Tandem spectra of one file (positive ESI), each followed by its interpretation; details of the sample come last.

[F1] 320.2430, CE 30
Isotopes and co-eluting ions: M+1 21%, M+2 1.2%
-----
* 69.0708   21 [C5H9+]
* 111.1174   100 [C8H15+]
* 112.1206   8
* 129.1278   20 [C8H17O+]
* 149.0236   5
* 199.1696   12 [C12H23O2+]
-----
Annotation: C16H34NO5+; most likely C16H30O5 as [M+NH4]+. No structure assigned. Estimated probability 0.95. Retention 1899 s.

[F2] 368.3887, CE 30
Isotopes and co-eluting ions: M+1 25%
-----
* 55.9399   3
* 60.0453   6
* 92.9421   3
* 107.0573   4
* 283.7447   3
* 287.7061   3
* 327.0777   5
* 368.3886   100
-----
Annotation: Unassigned. Retention 1902 s.

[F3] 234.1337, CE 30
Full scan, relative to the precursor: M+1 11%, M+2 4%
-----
* 89.0602   6 [C4H9O2+]
* 101.0602   6 [C5H9O2+]
* 111.0447   15 [C6H7O2+]
* 129.0550   7 [C6H9O3+]
* 155.0708   28 [C8H11O3+ (C2H9NO2 lost)]
* 173.0813   53 [C8H13O4+ (C2H7NO lost)]
* 199.0971   7 [C10H15O4+ (H2O + NH3 lost)]
* 217.1074   100 [C10H17O5+ (NH3 lost)]
* 218.1113   15
-----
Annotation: Composition C10H20NO5+; not identified further. Estimated probability 1.00. Retention 1902 s.

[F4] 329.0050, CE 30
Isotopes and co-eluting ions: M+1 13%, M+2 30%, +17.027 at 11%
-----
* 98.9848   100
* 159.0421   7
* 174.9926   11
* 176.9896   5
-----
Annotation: Not annotated. Retention 1904 s.

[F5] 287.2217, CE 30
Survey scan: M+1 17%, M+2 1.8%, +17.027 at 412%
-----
* 69.0707   53 [C5H9+]
* 111.1175   100 [C8H15+]
* 112.1207   9
-----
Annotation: [M+H]+, C16H30O4, O=C(OC(C(C)C)C(C)(C)COC(=O)C(C)C)C(C)C, 2,2,4-Trimethyl-1,3-pentadienol diisobutyrate [level 2] A positional isomer or stereoisomer could give the same spectrum. Compound class: Organic acids and derivatives / Carboxylic acids and derivatives. Retention 1905 s.

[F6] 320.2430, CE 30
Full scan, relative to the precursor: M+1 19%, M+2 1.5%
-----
* 69.0708   24 [C5H9+]
* 111.1174   100 [C8H15+]
* 112.1208   9
* 129.1278   20 [C8H17O+]
* 149.0236   7
* 199.1697   14 [C12H23O2+]
-----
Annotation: C16H34NO5+; most likely C16H30O5 as [M+NH4]+. No structure assigned. Estimated probability 0.96. Retention 1915 s.

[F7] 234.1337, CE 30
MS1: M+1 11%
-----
* 89.0601   6 [C4H9O2+]
* 101.0602   8 [C5H9O2+]
* 111.0445   16 [C6H7O2+]
* 129.0555   7 [C6H9O3+]
* 155.0706   27 [C8H11O3+ (C2H9NO2 lost)]
* 173.0812   51 [C8H13O4+ (C2H7NO lost)]
* 174.0843   5
* 199.0968   9 [C10H15O4+ (H2O + NH3 lost)]
* 217.1074   100 [C10H17O5+ (NH3 lost)]
* 218.1102   12
-----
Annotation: Composition C10H20NO5+; not identified further. Estimated probability 1.00. Retention 1920 s.

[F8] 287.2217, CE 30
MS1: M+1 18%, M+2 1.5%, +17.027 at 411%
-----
* 69.0707   50 [C5H9+]
* 111.1174   100 [C8H15+]
* 112.1207   8
-----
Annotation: Level 2: 2,2,4-Trimethyl-1,3-pentadienol diisobutyrate | C16H30O4 | [M+H]+ | CC(C)C(=O)OCC(C)(C)C(OC(=O)C(C)C)C(C)C Stereochemistry is not determined. Compound class: Organic acids and derivatives > Carboxylic acids and derivatives. Retention 1923 s.

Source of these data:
Species named by the depositors: Reticulitermes speratus
MS platform: Q Exactive
Sample metadata: isolate: QF_MT548; tissue: Queen food; organism: Reticulitermes speratus
Accession: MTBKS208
